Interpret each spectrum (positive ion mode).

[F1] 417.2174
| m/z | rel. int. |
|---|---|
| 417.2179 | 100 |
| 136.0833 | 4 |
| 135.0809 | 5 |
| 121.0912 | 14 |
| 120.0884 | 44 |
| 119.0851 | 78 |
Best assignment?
Precursor ion composition C23H30FN2O4+; no structure assigned. It comes off at 0.6 min.
Fragment ions: 119.0851 = C9H11+; 417.2179 = precursor

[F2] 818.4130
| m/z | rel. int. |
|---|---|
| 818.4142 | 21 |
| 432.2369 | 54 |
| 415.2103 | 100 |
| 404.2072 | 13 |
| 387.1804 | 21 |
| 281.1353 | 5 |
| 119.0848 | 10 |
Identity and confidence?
Unknown. It comes off at 0.7 min.

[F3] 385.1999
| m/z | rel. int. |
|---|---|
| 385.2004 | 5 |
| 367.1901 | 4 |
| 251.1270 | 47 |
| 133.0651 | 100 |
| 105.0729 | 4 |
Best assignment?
Ion formula C23H29O5+; adduct and structure open. It comes off at 1.0 min.
Fragment ions: 133.0651 = C9H9O+; 251.1270 = C14H19O4+; 367.1901 = C23H27O4+; 385.2004 = precursor

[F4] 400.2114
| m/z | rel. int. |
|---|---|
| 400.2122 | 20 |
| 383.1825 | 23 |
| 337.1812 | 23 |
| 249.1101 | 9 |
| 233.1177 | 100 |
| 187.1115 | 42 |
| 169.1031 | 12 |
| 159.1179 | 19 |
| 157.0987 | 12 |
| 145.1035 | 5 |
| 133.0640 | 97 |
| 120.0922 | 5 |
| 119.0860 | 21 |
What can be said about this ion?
Ion C23H30NO5+, likely [M+NH4]+ of C23H26O5; structure open. It comes off at 1.1 min.
Fragment ions: 119.0860 = C9H11+; 133.0640 = C9H9O+; 159.1179 = C12H15+; 187.1115 = C13H15O+; 233.1177 = C14H17O3+; 249.1101 = C14H17O4+; 337.1812 = C22H25O3+; 383.1825 = C23H27O5+; 400.2122 = precursor

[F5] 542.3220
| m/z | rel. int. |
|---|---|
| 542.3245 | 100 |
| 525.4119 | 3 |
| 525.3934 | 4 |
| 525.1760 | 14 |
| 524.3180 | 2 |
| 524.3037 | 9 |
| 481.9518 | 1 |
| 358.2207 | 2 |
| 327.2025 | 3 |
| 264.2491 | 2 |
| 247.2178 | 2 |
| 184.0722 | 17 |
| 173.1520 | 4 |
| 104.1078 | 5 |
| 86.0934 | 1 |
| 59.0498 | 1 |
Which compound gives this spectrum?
Lipid: LPC 20:5 (C28H48NO7P, [M+H]+). It comes off at 1.2 min.
Fragment ions: 59.0498 = C3H7O+; 104.1078 = C5H14NO+; 173.1520 = C10H21O2+; 184.0722 = C5H15NO4P+; 524.3180 = C28H47NO6P+; 542.3245 = precursor

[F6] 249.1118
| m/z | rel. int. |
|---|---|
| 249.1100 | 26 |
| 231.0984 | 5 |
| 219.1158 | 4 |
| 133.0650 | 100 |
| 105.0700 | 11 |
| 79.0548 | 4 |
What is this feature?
Ion formula C14H17O4+; adduct and structure open. It comes off at 1.3 min.
Fragment ions: 79.0548 = C6H7+; 105.0700 = C8H9+; 133.0650 = C9H9O+; 249.1100 = precursor

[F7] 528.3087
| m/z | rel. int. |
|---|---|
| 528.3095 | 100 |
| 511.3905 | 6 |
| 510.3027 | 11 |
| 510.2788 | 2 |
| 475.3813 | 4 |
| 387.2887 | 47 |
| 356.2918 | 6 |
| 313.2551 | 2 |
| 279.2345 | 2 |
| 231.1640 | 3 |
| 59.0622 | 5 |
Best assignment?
[M+H]+ of LPE 22:5, C27H46NO7P (rule-based lipid annotation). It comes off at 1.6 min.
Fragment ions: 313.2551 = C22H33O+; 387.2887 = C25H39O3+; 528.3095 = precursor

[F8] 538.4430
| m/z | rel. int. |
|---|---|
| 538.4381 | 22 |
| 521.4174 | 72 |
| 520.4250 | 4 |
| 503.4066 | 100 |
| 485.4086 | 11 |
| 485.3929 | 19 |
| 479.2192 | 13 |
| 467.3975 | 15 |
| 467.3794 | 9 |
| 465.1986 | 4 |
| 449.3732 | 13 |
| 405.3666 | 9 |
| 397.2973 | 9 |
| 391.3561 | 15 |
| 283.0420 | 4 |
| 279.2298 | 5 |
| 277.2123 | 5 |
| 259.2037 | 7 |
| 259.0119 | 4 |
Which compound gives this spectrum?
Ion C32H60NO5+, likely [M+NH4]+ of C32H56O5; structure open. It comes off at 1.7 min.
Fragment ions: 259.2037 = C18H27O+; 279.2298 = C18H31O2+; 391.3561 = C26H47O2+; 397.2973 = C23H41O5+; 503.4066 = C32H55O4+; 521.4174 = C32H57O5+

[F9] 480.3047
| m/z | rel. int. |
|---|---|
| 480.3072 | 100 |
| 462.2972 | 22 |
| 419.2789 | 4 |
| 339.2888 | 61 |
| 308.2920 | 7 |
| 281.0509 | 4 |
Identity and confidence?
lysophosphatidylethanolamine; LPE 18:1; C23H46NO7P; [M+H]+. It comes off at 1.9 min.
Fragment ions: 308.2920 = C20H38NO+; 339.2888 = C21H39O3+; 462.2972 = C23H45NO6P+; 480.3072 = precursor

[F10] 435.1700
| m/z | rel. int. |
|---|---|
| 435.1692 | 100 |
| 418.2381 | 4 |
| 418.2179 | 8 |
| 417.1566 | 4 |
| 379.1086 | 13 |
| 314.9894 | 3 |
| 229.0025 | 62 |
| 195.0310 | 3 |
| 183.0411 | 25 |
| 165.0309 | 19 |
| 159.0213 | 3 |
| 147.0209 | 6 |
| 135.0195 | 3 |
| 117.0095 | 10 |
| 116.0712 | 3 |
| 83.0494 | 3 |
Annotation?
Ion C19H33O7P2+, likely [M+H]+ of C19H32O7P2; structure open. Likely class: Benzene and substituted derivatives. It comes off at 2.0 min.
Structure candidates for C19H32O7P2 [M+H]+, most likely first: CC(C)(C)c1ccc(OP2OCC(CO)(COP(O)O)CO2)c(C(C)(C)C)c1 (in silico), p=0.20; none of these, p=0.80
Fragment ions: 83.0494 = C5H7O+; 135.0195 = C4H8O3P+; 147.0209 = C5H8O3P+; 159.0213 = C6H8O3P+; 165.0309 = C5H10O4P+; 229.0025 = C5H11O6P2+; 379.1086 = C15H25O7P2+; 417.1566 = C19H31O6P2+; 435.1692 = precursor

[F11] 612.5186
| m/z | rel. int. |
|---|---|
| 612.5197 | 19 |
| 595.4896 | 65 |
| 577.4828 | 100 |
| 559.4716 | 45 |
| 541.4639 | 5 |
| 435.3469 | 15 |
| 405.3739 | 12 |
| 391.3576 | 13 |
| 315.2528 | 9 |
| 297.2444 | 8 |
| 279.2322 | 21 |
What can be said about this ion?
Ion C36H70NO6+, likely [M+NH4]+ of C36H66O6; structure open. It comes off at 2.4 min.
Fragment ions: 279.2322 = C18H31O2+; 297.2444 = C18H33O3+; 315.2528 = C18H35O4+; 391.3576 = C26H47O2+; 405.3739 = C27H49O2+; 541.4639 = C36H61O3+; 559.4716 = C36H63O4+; 577.4828 = C36H65O5+; 595.4896 = C36H67O6+; 612.5197 = precursor

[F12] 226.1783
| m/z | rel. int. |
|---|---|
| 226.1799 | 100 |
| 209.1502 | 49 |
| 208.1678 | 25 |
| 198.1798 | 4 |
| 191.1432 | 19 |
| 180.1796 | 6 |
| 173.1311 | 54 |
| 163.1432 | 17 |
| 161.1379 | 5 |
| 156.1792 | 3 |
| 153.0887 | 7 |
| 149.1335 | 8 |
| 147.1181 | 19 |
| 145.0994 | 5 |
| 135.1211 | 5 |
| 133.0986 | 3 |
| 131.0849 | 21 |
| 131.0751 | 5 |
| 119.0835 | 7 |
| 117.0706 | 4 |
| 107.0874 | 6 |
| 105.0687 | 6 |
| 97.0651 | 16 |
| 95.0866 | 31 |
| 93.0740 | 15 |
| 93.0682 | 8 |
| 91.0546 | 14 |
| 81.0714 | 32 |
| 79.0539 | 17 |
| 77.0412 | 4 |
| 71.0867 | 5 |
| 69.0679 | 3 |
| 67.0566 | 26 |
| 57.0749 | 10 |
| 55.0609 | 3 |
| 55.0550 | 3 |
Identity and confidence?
Ion formula C13H24NO2+; adduct and structure open. It comes off at 3.1 min.
Fragment ions: 55.0550 = C4H7+; 71.0867 = C5H11+; 79.0539 = C6H7+; 91.0546 = C7H7+; 95.0866 = C7H11+; 97.0651 = C6H9O+; 105.0687 = C8H9+; 117.0706 = C9H9+; 131.0849 = C10H11+; 147.1181 = C11H15+; 149.1335 = C11H17+; 173.1311 = C13H17+; 191.1432 = C13H19O+; 208.1678 = C13H22NO+; 226.1799 = precursor

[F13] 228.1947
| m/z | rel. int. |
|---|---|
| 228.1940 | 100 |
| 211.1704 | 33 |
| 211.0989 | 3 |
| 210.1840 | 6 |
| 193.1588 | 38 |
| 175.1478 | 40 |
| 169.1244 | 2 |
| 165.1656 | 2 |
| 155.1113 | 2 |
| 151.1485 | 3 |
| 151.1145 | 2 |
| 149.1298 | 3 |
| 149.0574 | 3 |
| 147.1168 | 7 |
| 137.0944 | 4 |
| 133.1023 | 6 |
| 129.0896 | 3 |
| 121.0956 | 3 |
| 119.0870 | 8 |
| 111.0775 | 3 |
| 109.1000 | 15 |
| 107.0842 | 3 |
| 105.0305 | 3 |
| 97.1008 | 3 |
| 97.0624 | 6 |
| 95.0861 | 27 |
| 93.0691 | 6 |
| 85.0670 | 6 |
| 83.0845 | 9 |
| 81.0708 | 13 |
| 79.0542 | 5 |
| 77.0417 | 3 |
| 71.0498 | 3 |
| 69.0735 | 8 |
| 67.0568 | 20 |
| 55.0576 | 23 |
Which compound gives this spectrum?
Ion formula C13H26NO2+; adduct and structure open. Likely class: Fatty Acyls. It comes off at 3.1 min.
Fragment ions: 71.0498 = C4H7O+; 79.0542 = C6H7+; 81.0708 = C6H9+; 83.0845 = C6H11+; 93.0691 = C7H9+; 95.0861 = C7H11+; 97.1008 = C7H13+; 107.0842 = C8H11+; 109.1000 = C8H13+; 119.0870 = C9H11+; 129.0896 = C7H13O2+; 133.1023 = C10H13+; 147.1168 = C11H15+; 151.1485 = C11H19+; 175.1478 = C13H19+; 193.1588 = C13H21O+; 210.1840 = C13H24NO+; 211.1704 = C13H23O2+; 228.1940 = precursor

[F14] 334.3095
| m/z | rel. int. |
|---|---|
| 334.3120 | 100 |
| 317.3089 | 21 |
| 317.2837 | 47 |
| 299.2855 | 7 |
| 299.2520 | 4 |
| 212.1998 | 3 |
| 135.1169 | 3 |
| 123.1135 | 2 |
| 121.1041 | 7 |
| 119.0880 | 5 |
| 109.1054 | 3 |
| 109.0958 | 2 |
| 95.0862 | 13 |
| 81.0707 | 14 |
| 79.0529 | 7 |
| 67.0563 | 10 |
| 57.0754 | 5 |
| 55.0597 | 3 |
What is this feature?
Ion formula C22H40NO+; adduct and structure open. It comes off at 3.4 min.
Fragment ions: 79.0529 = C6H7+; 81.0707 = C6H9+; 95.0862 = C7H11+; 135.1169 = C10H15+; 212.1998 = C13H26NO+; 317.2837 = C22H37O+; 334.3120 = precursor

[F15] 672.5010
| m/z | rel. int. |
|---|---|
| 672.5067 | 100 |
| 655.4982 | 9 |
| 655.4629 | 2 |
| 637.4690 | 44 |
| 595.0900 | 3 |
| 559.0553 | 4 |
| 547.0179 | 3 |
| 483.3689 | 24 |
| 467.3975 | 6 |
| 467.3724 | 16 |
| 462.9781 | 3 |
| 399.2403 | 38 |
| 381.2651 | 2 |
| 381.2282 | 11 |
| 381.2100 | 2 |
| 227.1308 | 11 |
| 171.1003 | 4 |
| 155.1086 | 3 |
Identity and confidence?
Ion formula C37H70NO9+; adduct and structure open. Likely class: Glycerolipids. It comes off at 3.6 min.
Fragment ions: 171.1003 = C9H15O3+; 381.2100 = C17H33O9+; 381.2651 = C22H37O5+; 399.2403 = C21H35O7+; 467.3724 = C28H51O5+; 483.3689 = C28H51O6+; 637.4690 = C37H65O8+; 672.5067 = precursor

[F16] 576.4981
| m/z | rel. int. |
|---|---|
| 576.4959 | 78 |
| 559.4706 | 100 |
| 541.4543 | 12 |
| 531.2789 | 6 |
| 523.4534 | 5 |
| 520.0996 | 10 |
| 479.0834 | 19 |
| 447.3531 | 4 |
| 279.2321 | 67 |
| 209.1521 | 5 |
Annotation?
Ion C36H66NO4+, likely [M+NH4]+ of C36H62O4; structure open. It comes off at 4.1 min.
Fragment ions: 209.1521 = C13H21O2+; 279.2321 = C18H31O2+; 523.4534 = C36H59O2+; 559.4706 = C36H63O4+; 576.4959 = precursor

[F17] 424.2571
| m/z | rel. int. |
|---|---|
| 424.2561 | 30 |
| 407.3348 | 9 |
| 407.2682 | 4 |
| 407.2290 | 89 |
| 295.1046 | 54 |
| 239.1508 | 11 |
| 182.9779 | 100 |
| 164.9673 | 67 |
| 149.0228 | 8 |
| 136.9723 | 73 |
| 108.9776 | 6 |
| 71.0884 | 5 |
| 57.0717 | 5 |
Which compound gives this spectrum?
Ion C20H42NO4S2+, likely [M+NH4]+ of C20H38O4S2; structure open. It comes off at 4.1 min.
Structure candidates for C20H38O4S2 [M+NH4]+, most likely first: CCCCC(CC)COC(=O)CSSCC(=O)OCC(CC)CCCC, p=0.29; CC(C)CCCCCOC(=O)CSSCC(=O)OCCCCCC(C)C, p=0.14; octyl 2-[(2-octoxy-2-oxoethyl)disulfanyl]acetate, CCCCCCCCOC(=O)CSSCC(=O)OCCCCCCCC, p=0.07; CCCCC(C)CCOC(=O)CSSCC(=O)OCCC(C)CCCC, p=0.04; CC(C)CCC(C)COC(=O)CSSCC(=O)OCC(C)CCC(C)C, p=0.03; none of these, p=0.43
Fragment ions: 108.9776 = C2H5OS2+; 136.9723 = C3H5O2S2+; 164.9673 = C4H5O3S2+; 182.9779 = C4H7O4S2+; 295.1046 = C12H23O4S2+; 407.2290 = C20H39O4S2+; 424.2561 = precursor

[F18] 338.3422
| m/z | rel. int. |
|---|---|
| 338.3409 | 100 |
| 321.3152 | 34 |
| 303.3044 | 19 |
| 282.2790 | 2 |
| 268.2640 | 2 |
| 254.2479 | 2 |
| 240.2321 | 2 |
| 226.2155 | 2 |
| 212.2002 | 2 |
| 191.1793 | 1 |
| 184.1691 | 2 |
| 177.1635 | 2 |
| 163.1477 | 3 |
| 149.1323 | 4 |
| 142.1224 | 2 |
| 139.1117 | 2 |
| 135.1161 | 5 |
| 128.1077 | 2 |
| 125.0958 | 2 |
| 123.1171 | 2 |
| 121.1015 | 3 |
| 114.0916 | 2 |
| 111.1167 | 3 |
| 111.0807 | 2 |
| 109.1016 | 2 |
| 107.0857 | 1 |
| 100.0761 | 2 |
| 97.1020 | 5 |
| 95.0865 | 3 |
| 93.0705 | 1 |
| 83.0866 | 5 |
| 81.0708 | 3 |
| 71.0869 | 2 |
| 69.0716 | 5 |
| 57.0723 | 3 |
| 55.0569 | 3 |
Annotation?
[M+H]+ of FA 22:1 amide, C22H43NO; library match, given at the level the spectrum supports. The chain is known only by its carbons and double bonds. Belongs to fatty acid amide. It comes off at 4.6 min.
Fragment ions: 71.0869 = C5H11+; 81.0708 = C6H9+; 83.0866 = C6H11+; 93.0705 = C7H9+; 95.0865 = C7H11+; 97.1020 = C7H13+; 100.0761 = C5H10NO+; 107.0857 = C8H11+; 109.1016 = C8H13+; 111.0807 = C7H11O+; 111.1167 = C8H15+; 114.0916 = C6H12NO+; 121.1015 = C9H13+; 123.1171 = C9H15+; 125.0958 = C8H13O+; 128.1077 = C7H14NO+; 135.1161 = C10H15+; 139.1117 = C9H15O+; 142.1224 = C8H16NO+; 149.1323 = C11H17+; 163.1477 = C12H19+; 177.1635 = C13H21+; 212.2002 = C13H26NO+; 226.2155 = C14H28NO+; 240.2321 = C15H30NO+; 254.2479 = C16H32NO+; 268.2640 = C17H34NO+; 303.3044 = C22H39+; 321.3152 = C22H41O+; 338.3409 = precursor

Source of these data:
Species: Homo sapiens
Sample: clinical group: no significant arthralgia, stayed on therapy; time: baseline; method: positive mode; material: serum; treatment: before aromatase inhibitor therapy
Title: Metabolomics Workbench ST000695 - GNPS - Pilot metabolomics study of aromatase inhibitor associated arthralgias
